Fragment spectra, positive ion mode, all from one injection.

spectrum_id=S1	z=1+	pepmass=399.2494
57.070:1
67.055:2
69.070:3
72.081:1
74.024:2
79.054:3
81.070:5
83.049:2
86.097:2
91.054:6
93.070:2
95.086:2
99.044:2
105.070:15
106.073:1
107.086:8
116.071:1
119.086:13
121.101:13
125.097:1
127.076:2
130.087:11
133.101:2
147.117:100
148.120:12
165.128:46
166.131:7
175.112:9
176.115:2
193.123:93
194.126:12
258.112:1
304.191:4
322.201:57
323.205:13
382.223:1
Ion C20H35N2O6+; neutral C20H34N2O6, RDBE 5; structure open. Elutes at 3.3 min.
Peak formulas, by exact mass: 322.201 C18H28NO4+ (loss of C2H7NO2) | 193.123 C12H17O2+ | 175.112 C12H15O+ | 165.128 C11H17O+ | 147.117 C11H15+ | 130.087 C6H12NO2+ | 121.101 C9H13+ | 119.086 C9H11+ | 107.086 C8H11+ | 105.070 C8H9+ | 91.054 C7H7+ | 81.070 C6H9+

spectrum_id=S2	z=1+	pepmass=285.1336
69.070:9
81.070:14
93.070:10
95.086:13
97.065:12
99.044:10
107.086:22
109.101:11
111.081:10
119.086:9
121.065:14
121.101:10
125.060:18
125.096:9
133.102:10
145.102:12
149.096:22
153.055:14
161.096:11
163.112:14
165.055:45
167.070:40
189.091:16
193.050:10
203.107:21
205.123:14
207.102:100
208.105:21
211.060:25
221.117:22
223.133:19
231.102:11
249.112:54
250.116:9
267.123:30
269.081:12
Likely formula C14H20O6 ([M+H]+, ion C14H21O6+). Elutes at 3.3 min.
Candidates for C14H20O6 [M+H]+, with the chance of each: Cc1c(CCCC(C)O)oc(CCC(=O)O)c1C(=O)O: 21% | not listed: 79%
Peak formulas, by exact mass: 267.123 C14H19O5+ (loss of H2O) | 249.112 C14H17O4+ (loss of 2 H2O) | 231.102 C14H15O3+ (loss of 3 H2O) | 223.133 C13H19O3+ (loss of CH2O3) | 221.117 C13H17O3+ (loss of CH2O2 + H2O) | 211.060 C10H11O5+ (loss of C4H10O) | 207.102 C12H15O3+ (loss of C2H6O3) | 205.123 C13H17O2+ (loss of CH4O4) | 203.107 C13H15O2+ (loss of CH6O4) | 189.091 C12H13O2+ (loss of C2H8O4) | 167.070 C9H11O3+ (loss of C5H10O3) | 165.055 C9H9O3+ (loss of C5H12O3) | 163.112 C11H15O+ (loss of C3H6O5) | 161.096 C11H13O+ (loss of C3H8O5) | 153.055 C8H9O3+ (loss of C6H12O3) | 149.096 C10H13O+ (loss of C4H8O5) | 145.102 C11H13+ (loss of C3H8O6) | 133.102 C10H13+ (loss of C4H8O6) | 125.096 C8H13O+ (loss of C6H8O5) | 125.060 C7H9O2+ (loss of C7H12O4) | 121.101 C9H13+ (loss of C5H8O6) | 121.065 C8H9O+ (loss of C6H12O5) | 119.086 C9H11+ (loss of C5H10O6) | 111.081 C7H11O+ (loss of C7H10O5) | 109.101 C8H13+ (loss of C6H8O6) | 107.086 C8H11+ (loss of C6H10O6) | 99.044 C5H7O2+ (loss of C9H14O4) | 97.065 C6H9O+ (loss of C8H12O5) | 95.086 C7H11+ (loss of C7H10O6) | 93.070 C7H9+ (loss of C7H12O6) | 81.070 C6H9+ | 69.070 C5H9+

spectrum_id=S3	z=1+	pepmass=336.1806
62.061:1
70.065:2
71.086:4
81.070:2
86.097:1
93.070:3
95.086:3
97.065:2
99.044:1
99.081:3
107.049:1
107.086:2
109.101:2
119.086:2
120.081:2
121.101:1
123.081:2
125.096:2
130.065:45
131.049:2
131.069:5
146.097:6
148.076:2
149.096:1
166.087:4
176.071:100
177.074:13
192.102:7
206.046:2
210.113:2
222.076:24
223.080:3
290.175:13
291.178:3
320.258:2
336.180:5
Likely formula C18H25NO5 ([M+H]+, ion C18H26NO5+). Class: Carboxylic acids and derivatives. Elutes at 3.5 min.
Candidates for C18H25NO5 [M+H]+, with the chance of each: CCCCCC(=O)CC(NC(Cc1ccccc1)C(=O)O)C(=O)O (in silico): 17% | not listed: 83%
Peak formulas, by exact mass: 336.180 C18H26NO5+ (precursor) | 290.175 C17H24NO3+ (loss of CH2O2) | 222.076 C11H12NO4+ (loss of C7H14O) | 192.102 C11H14NO2+ (loss of C7H12O3) | 176.071 C10H10NO2+ (loss of C8H16O3) | 146.097 C10H12N+ (loss of C8H14O5) | 130.065 C9H8N+

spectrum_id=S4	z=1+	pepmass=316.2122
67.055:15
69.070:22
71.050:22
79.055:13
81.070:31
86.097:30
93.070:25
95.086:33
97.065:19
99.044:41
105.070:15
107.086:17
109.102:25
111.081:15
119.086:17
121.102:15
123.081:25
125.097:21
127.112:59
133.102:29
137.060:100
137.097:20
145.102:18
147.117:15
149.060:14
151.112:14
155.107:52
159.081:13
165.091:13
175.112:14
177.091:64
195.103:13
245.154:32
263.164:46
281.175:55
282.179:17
Ion formula C16H30NO5+; adduct and structure open. Elutes at 3.6 min.
Peak formulas, by exact mass: 281.175 C16H25O4+ (loss of H2O + NH3) | 263.164 C16H23O3+ (loss of 2 H2O + NH3) | 245.154 C16H21O2+ (loss of H9NO3) | 165.091 C10H13O2+ (loss of C6H17NO3) | 159.081 C11H11O+ (loss of C5H19NO4) | 155.107 C9H15O2+ (loss of C7H15NO3) | 151.112 C10H15O+ (loss of C6H15NO4) | 149.060 C9H9O2+ (loss of C7H21NO3) | 147.117 C11H15+ (loss of C5H15NO5) | 145.102 C11H13+ (loss of C5H17NO5) | 137.097 C9H13O+ (loss of C7H17NO4) | 137.060 C8H9O2+ (loss of C8H21NO3) | 133.102 C10H13+ (loss of C6H17NO5) | 127.112 C8H15O+ (loss of C8H15NO4) | 125.097 C8H13O+ (loss of C8H17NO4) | 123.081 C8H11O+ (loss of C8H19NO4) | 121.102 C9H13+ (loss of C7H17NO5) | 119.086 C9H11+ (loss of C7H19NO5) | 111.081 C7H11O+ | 109.102 C8H13+ | 107.086 C8H11+ | 105.070 C8H9+ | 99.044 C5H7O2+ | 97.065 C6H9O+ | 95.086 C7H11+ | 93.070 C7H9+ | 81.070 C6H9+ | 79.055 C6H7+ | 71.050 C4H7O+ | 69.070 C5H9+ | 67.055 C5H7+

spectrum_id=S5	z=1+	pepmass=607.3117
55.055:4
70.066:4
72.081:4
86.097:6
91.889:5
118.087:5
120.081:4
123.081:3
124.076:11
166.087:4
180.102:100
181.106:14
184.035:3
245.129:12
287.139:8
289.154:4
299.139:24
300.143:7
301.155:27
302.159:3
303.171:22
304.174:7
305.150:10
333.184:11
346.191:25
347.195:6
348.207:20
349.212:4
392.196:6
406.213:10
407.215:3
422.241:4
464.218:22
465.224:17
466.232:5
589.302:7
Likely formula C33H42N4O7 ([M+H]+, ion C33H43N4O7+). Class: Tetrapyrroles and derivatives. Elutes at 3.8 min.
Peak formulas, by exact mass: 589.302 C33H41N4O6+ (loss of H2O) | 464.218 C26H30N3O5+ (loss of C7H13NO2) | 406.213 C24H28N3O3+ | 348.207 C22H26N3O+ | 346.191 C22H24N3O+ | 305.150 C16H21N2O4+ | 303.171 C17H23N2O3+ | 301.155 C17H21N2O3+ | 299.139 C17H19N2O3+ | 287.139 C16H19N2O3+ | 245.129 C14H17N2O2+ | 180.102 C10H14NO2+ | 124.076 C7H10NO+ | 120.081 C8H10N+ | 118.087 C5H12NO2+ | 86.097 C5H12N+

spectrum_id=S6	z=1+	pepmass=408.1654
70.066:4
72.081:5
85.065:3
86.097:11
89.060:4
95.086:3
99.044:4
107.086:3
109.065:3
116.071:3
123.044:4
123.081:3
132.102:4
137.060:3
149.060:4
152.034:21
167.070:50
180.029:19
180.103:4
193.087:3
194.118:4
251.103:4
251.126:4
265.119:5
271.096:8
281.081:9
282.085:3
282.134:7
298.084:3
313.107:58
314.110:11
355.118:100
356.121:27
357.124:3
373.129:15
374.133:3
Ion formula C20H26NO8+; adduct and structure open. Elutes at 3.3 min.
Peak formulas, by exact mass: 373.129 C20H21O7+ (loss of H2O + NH3) | 355.118 C20H19O6+ (loss of 2 H2O + NH3) | 313.107 C18H17O5+ (loss of C2H9NO3) | 282.134 C14H20NO5+ (loss of C6H6O3) | 281.081 C17H13O4+ (loss of C3H13NO4) | 271.096 C16H15O4+ (loss of C4H11NO4) | 194.118 C11H16NO2+ | 180.103 C10H14NO2+ | 180.029 C8H6NO4+ | 167.070 C9H11O3+ | 152.034 C7H6NO3+ | 123.044 C7H7O2+ | 99.044 C5H7O2+

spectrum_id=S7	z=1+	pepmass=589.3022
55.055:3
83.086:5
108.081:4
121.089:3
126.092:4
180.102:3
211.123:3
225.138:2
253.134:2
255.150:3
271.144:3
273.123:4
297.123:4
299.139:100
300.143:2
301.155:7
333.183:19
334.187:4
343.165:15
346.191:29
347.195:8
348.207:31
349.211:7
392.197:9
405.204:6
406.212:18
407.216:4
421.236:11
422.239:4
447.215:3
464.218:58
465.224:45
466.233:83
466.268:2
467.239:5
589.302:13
Likely formula C33H40N4O6 ([M+H]+, ion C33H41N4O6+). Class: Tetrapyrroles and derivatives. Elutes at 3.7 min.
Peak formulas, by exact mass: 589.302 C33H41N4O6+ (precursor) | 466.233 C26H32N3O5+ (loss of C7H9NO) | 464.218 C26H30N3O5+ (loss of C7H11NO) | 406.212 C24H28N3O3+ (loss of C9H13NO3) | 405.204 C21H29N2O6+ (loss of C12H12N2) | 392.197 C23H26N3O3+ (loss of C10H15NO3) | 348.207 C22H26N3O+ | 346.191 C22H24N3O+ | 343.165 C19H23N2O4+ | 333.183 C21H23N3O+• | 301.155 C17H21N2O3+ | 299.139 C17H19N2O3+ | 273.123 C15H17N2O3+ | 126.092 C7H12NO+ | 108.081 C7H10N+ | 83.086 C6H11+

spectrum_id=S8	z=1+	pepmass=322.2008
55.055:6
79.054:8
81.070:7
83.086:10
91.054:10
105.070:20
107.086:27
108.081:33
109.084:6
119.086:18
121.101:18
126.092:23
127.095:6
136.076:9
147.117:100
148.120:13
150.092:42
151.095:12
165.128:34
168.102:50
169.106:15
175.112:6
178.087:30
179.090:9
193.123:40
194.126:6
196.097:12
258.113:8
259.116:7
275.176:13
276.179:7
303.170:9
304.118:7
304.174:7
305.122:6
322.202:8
Ion formula C18H28NO4+; adduct and structure open. Elutes at 3.3 min.
Peak formulas, by exact mass: 322.202 C18H28NO4+ (precursor) | 196.097 C10H14NO3+ (loss of C8H14O) | 193.123 C12H17O2+ (loss of C6H11NO2) | 178.087 C10H12NO2+ (loss of C8H16O2) | 175.112 C12H15O+ (loss of C6H13NO3) | 168.102 C9H14NO2+ (loss of C9H14O2) | 165.128 C11H17O+ (loss of C7H11NO3) | 150.092 C9H12NO+ (loss of C9H16O3) | 147.117 C11H15+ (loss of C7H13NO4) | 136.076 C8H10NO+ (loss of C10H18O3) | 126.092 C7H12NO+ (loss of C11H16O3) | 121.101 C9H13+ | 119.086 C9H11+ | 108.081 C7H10N+ | 107.086 C8H11+ | 105.070 C8H9+ | 91.054 C7H7+ | 83.086 C6H11+ | 81.070 C6H9+ | 79.054 C6H7+ | 55.055 C4H7+

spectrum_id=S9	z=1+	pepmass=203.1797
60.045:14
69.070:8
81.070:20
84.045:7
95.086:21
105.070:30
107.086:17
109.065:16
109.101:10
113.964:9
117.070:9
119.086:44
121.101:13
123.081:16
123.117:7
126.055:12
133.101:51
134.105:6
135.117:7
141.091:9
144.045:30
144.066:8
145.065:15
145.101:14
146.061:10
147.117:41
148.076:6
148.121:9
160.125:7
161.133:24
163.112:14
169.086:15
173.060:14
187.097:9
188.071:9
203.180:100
Ion formula C15H23+; adduct and structure open. Elutes at 3.6 min.
Peak formulas, by exact mass: 203.180 C15H23+ (precursor) | 161.133 C12H17+ (loss of C3H6) | 160.125 C12H16+• | 147.117 C11H15+ (loss of C4H8) | 145.101 C11H13+ (loss of C4H10) | 135.117 C10H15+ (loss of C5H8) | 133.101 C10H13+ (loss of C5H10) | 123.117 C9H15+ (loss of C6H8) | 121.101 C9H13+ (loss of C6H10) | 119.086 C9H11+ (loss of C6H12) | 117.070 C9H9+ (loss of C6H14) | 109.101 C8H13+ (loss of C7H10) | 107.086 C8H11+ (loss of C7H12) | 105.070 C8H9+ (loss of C7H14) | 95.086 C7H11+ (loss of C8H12) | 81.070 C6H9+ (loss of C9H14) | 69.070 C5H9+ (loss of C10H14)

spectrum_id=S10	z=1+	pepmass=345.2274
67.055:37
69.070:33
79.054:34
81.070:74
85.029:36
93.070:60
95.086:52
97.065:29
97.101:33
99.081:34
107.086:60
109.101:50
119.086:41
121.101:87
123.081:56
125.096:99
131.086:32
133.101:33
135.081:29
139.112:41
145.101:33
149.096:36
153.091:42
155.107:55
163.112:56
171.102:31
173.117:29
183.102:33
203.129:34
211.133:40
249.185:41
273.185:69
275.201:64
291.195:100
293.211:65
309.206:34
Ion formula C18H33O6+; adduct and structure open. Elutes at 3.7 min.
Peak formulas, by exact mass: 309.206 C18H29O4+ (loss of 2 H2O) | 291.195 C18H27O3+ (loss of 3 H2O) | 273.185 C18H25O2+ (loss of H8O4) | 249.185 C16H25O2+ (loss of C2H8O4) | 211.133 C12H19O3+ (loss of C6H14O3) | 203.129 C10H19O4+ (loss of C8H14O2) | 183.102 C10H15O3+ (loss of C8H18O3) | 173.117 C9H17O3+ (loss of C9H16O3) | 171.102 C9H15O3+ (loss of C9H18O3) | 163.112 C11H15O+ (loss of C7H18O5) | 155.107 C9H15O2+ (loss of C9H18O4) | 153.091 C9H13O2+ (loss of C9H20O4) | 149.096 C10H13O+ (loss of C8H20O5) | 145.101 C11H13+ | 139.112 C9H15O+ | 135.081 C9H11O+ | 133.101 C10H13+ | 131.086 C10H11+ | 125.096 C8H13O+ | 123.081 C8H11O+ | 121.101 C9H13+ | 119.086 C9H11+ | 109.101 C8H13+ | 107.086 C8H11+ | 99.081 C6H11O+ | 97.101 C7H13+ | 97.065 C6H9O+ | 95.086 C7H11+ | 93.070 C7H9+ | 85.029 C4H5O2+ | 81.070 C6H9+ | 79.054 C6H7+ | 69.070 C5H9+ | 67.055 C5H7+

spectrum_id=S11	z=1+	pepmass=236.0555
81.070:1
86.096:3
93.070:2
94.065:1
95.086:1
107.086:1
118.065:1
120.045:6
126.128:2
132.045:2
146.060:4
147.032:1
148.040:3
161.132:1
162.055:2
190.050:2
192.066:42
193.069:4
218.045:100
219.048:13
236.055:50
Likely formula C11H9NO5 ([M+H]+, ion C11H10NO5+). Elutes at 3.5 min.
Peak formulas, by exact mass: 236.055 C11H10NO5+ (precursor) | 218.045 C11H8NO4+ (loss of H2O) | 192.066 C10H10NO3+ (loss of CO2) | 120.045 C7H6NO+ (loss of C4H4O4)

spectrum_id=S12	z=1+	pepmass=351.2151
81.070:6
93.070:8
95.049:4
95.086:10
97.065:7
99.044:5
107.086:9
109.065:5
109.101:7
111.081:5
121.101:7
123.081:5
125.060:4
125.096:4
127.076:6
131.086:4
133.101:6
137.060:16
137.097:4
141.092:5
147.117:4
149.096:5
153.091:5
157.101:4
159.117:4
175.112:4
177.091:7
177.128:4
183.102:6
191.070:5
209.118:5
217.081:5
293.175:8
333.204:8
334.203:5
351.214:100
Not annotated. Elutes at 3.6 min.

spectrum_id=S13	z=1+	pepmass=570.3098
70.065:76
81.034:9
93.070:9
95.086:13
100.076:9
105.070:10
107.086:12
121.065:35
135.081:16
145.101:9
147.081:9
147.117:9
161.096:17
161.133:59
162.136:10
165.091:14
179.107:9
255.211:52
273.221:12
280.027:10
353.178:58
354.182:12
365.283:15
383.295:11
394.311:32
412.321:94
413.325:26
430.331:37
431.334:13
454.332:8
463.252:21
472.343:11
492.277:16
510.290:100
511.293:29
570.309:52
Likely formula C29H47NO8S ([M+H]+, ion C29H48NO8S+). Class: Steroids and steroid derivatives. Elutes at 3.5 min.
Peak formulas, by exact mass: 570.309 C29H48NO8S+ (precursor) | 510.290 C27H44NO6S+ (loss of C2H4O2) | 492.277 C27H42NO5S+ (loss of C2H6O3) | 472.343 C29H46NO4+ (loss of H2O4S) | 463.252 C26H39O5S+ (loss of C3H9NO3) | 430.331 C27H44NO3+ (loss of C2H4O5S) | 412.321 C27H42NO2+ (loss of C2H6O6S) | 394.311 C27H40NO+ (loss of C2H8O7S) | 383.295 C26H39O2+ (loss of C3H9NO6S) | 365.283 C26H37O+ | 353.178 C19H29O4S+ | 280.027 C12H10NO5S+ | 273.221 C19H29O+ | 255.211 C19H27+ | 179.107 C11H15O2+ | 165.091 C10H13O2+ | 161.133 C12H17+ | 161.096 C11H13O+ | 147.117 C11H15+ | 147.081 C10H11O+ | 145.101 C11H13+ | 135.081 C9H11O+ | 121.065 C8H9O+ | 107.086 C8H11+ | 105.070 C8H9+ | 100.076 C5H10NO+ | 95.086 C7H11+ | 93.070 C7H9+ | 81.034 C5H5O+ | 70.065 C4H8N+

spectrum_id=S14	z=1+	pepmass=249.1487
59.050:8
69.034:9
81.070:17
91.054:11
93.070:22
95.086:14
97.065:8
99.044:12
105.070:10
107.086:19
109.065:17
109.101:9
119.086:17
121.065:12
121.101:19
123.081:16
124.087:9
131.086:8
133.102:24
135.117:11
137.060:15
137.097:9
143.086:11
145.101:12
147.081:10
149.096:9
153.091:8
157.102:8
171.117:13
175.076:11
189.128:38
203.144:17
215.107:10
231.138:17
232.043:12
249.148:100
Ion formula C15H21O3+; adduct and structure open. Elutes at 3.5 min.
Peak formulas, by exact mass: 249.148 C15H21O3+ (precursor) | 231.138 C15H19O2+ (loss of H2O) | 215.107 C14H15O2+ (loss of CH6O) | 203.144 C14H19O+ (loss of CH2O2) | 189.128 C13H17O+ (loss of C2H4O2) | 175.076 C11H11O2+ (loss of C4H10O) | 171.117 C13H15+ (loss of C2H6O3) | 157.102 C12H13+ (loss of C3H8O3) | 153.091 C9H13O2+ (loss of C6H8O) | 149.096 C10H13O+ (loss of C5H8O2) | 147.081 C10H11O+ (loss of C5H10O2) | 145.101 C11H13+ (loss of C4H8O3) | 143.086 C11H11+ (loss of C4H10O3) | 137.097 C9H13O+ (loss of C6H8O2) | 137.060 C8H9O2+ (loss of C7H12O) | 135.117 C10H15+ (loss of C5H6O3) | 133.102 C10H13+ (loss of C5H8O3) | 131.086 C10H11+ (loss of C5H10O3) | 123.081 C8H11O+ (loss of C7H10O2) | 121.101 C9H13+ (loss of C6H8O3) | 121.065 C8H9O+ (loss of C7H12O2) | 119.086 C9H11+ (loss of C6H10O3) | 109.101 C8H13+ (loss of C7H8O3) | 109.065 C7H9O+ (loss of C8H12O2) | 107.086 C8H11+ (loss of C7H10O3) | 105.070 C8H9+ (loss of C7H12O3) | 99.044 C5H7O2+ (loss of C10H14O) | 97.065 C6H9O+ (loss of C9H12O2) | 95.086 C7H11+ (loss of C8H10O3) | 93.070 C7H9+ (loss of C8H12O3) | 91.054 C7H7+ (loss of C8H14O3) | 81.070 C6H9+ (loss of C9H12O3) | 69.034 C4H5O+ (loss of C11H16O2) | 59.050 C3H7O+ (loss of C12H14O2)

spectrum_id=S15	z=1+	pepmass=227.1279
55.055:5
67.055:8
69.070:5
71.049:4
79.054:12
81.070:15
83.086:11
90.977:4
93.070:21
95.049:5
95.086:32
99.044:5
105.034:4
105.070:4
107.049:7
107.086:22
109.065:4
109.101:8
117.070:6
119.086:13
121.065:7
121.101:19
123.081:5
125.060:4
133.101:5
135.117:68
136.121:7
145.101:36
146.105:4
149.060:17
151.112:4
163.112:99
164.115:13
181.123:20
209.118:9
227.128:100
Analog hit: Dihydroactinidiolide | CC1(C)CCCC2(C)OC(=O)C=C12 | [M+H]+ | delta +46.0055 | +CH2O2. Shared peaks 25, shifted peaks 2. So [M+H]+ of C12H18O4. Treat the relationship as a lead only. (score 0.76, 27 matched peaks). Elutes at 3.5 min.
Peak formulas, by exact mass: 227.128 C12H19O4+ (precursor) | 209.118 C12H17O3+ (loss of H2O) | 181.123 C11H17O2+ (loss of CH2O2) | 163.112 C11H15O+ (loss of CH2O2 + H2O) | 149.060 C9H9O2+ (loss of C3H10O2) | 145.101 C11H13+ (loss of CH6O4) | 135.117 C10H15+ (loss of C2H4O4) | 125.060 C7H9O2+ (loss of C5H10O2) | 123.081 C8H11O+ (loss of C4H8O3) | 121.101 C9H13+ (loss of C3H6O4) | 121.065 C8H9O+ (loss of C4H10O3) | 119.086 C9H11+ (loss of C3H8O4) | 117.070 C9H9+ (loss of C3H10O4) | 109.101 C8H13+ (loss of C4H6O4) | 109.065 C7H9O+ (loss of C5H10O3) | 107.086 C8H11+ (loss of C4H8O4) | 107.049 C7H7O+ (loss of C5H12O3) | 105.070 C8H9+ (loss of C4H10O4) | 99.044 C5H7O2+ (loss of C7H12O2) | 95.086 C7H11+ (loss of C5H8O4) | 95.049 C6H7O+ (loss of C6H12O3) | 93.070 C7H9+ (loss of C5H10O4) | 81.070 C6H9+ (loss of C6H10O4) | 79.054 C6H7+ (loss of C6H12O4) | 69.070 C5H9+ (loss of C7H10O4) | 67.055 C5H7+ (loss of C7H12O4) | 55.055 C4H7+ (loss of C8H12O4)

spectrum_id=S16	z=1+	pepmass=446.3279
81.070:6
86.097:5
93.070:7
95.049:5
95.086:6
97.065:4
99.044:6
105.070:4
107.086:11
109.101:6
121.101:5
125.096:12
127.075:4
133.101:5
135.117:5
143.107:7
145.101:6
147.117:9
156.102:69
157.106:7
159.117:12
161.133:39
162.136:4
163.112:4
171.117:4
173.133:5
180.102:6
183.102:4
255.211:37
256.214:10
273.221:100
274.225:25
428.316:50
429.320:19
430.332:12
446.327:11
Ion formula C27H44NO4+; adduct and structure open. Class: Steroids and steroid derivatives. Elutes at 3.5 min.
Peak formulas, by exact mass: 446.327 C27H44NO4+ (precursor) | 428.316 C27H42NO3+ (loss of H2O) | 273.221 C19H29O+ (loss of C8H15NO3) | 255.211 C19H27+ (loss of C8H17NO4) | 183.102 C10H15O3+ | 180.102 C10H14NO2+ | 173.133 C13H17+ | 161.133 C12H17+ | 159.117 C12H15+ | 156.102 C8H14NO2+ | 147.117 C11H15+ | 145.101 C11H13+ | 143.107 C8H15O2+ | 135.117 C10H15+ | 133.101 C10H13+ | 127.075 C7H11O2+ | 125.096 C8H13O+ | 121.101 C9H13+ | 109.101 C8H13+ | 107.086 C8H11+ | 105.070 C8H9+ | 99.044 C5H7O2+ | 97.065 C6H9O+ | 95.086 C7H11+ | 95.049 C6H7O+ | 93.070 C7H9+ | 86.097 C5H12N+ | 81.070 C6H9+

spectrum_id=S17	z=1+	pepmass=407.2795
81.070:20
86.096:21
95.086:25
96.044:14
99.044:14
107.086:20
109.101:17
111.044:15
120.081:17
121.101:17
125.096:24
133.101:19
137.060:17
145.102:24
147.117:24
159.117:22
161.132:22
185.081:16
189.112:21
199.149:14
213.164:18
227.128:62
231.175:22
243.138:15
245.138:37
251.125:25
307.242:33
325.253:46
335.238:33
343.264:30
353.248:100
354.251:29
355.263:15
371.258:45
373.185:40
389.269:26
The ion is best explained as C24H39O5+. Elutes at 3.5 min.
Peak formulas, by exact mass: 389.269 C24H37O4+ (loss of H2O) | 371.258 C24H35O3+ (loss of 2 H2O) | 353.248 C24H33O2+ (loss of 3 H2O) | 343.264 C23H35O2+ (loss of CH2O2 + H2O) | 335.238 C24H31O+ (loss of H8O4) | 325.253 C23H33O+ (loss of CH6O4) | 307.242 C23H31+ (loss of CH8O5) | 245.138 C12H21O5+ (loss of C12H18) | 231.175 C16H23O+ (loss of C8H16O4) | 227.128 C12H19O4+ (loss of C12H20O) | 213.164 C16H21+ (loss of C8H18O5) | 199.149 C15H19+ | 189.112 C9H17O4+ | 185.081 C9H13O4+ | 161.132 C12H17+ | 159.117 C12H15+ | 147.117 C11H15+ | 145.102 C11H13+ | 137.060 C8H9O2+ | 133.101 C10H13+ | 125.096 C8H13O+ | 121.101 C9H13+ | 111.044 C6H7O2+ | 109.101 C8H13+ | 107.086 C8H11+ | 99.044 C5H7O2+ | 95.086 C7H11+ | 81.070 C6H9+

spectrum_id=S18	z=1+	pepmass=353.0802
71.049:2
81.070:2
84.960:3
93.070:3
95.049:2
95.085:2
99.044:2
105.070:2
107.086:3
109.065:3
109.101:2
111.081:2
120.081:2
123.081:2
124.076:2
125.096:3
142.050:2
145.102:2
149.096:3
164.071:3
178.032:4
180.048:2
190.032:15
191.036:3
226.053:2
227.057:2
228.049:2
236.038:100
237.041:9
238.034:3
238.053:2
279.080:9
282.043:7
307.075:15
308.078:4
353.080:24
Likely formula C15H16N2O6S ([M+H]+, ion C15H17N2O6S+). Elutes at 3.3 min.
Peak formulas, by exact mass: 353.080 C15H17N2O6S+ (precursor) | 307.075 C14H15N2O4S+ (loss of CH2O2) | 282.043 C12H12NO5S+ (loss of C3H5NO) | 279.080 C13H15N2O3S+ (loss of C2H2O3) | 236.038 C11H10NO3S+ (loss of C4H7NO3) | 190.032 C10H8NOS+ (loss of C5H9NO5)
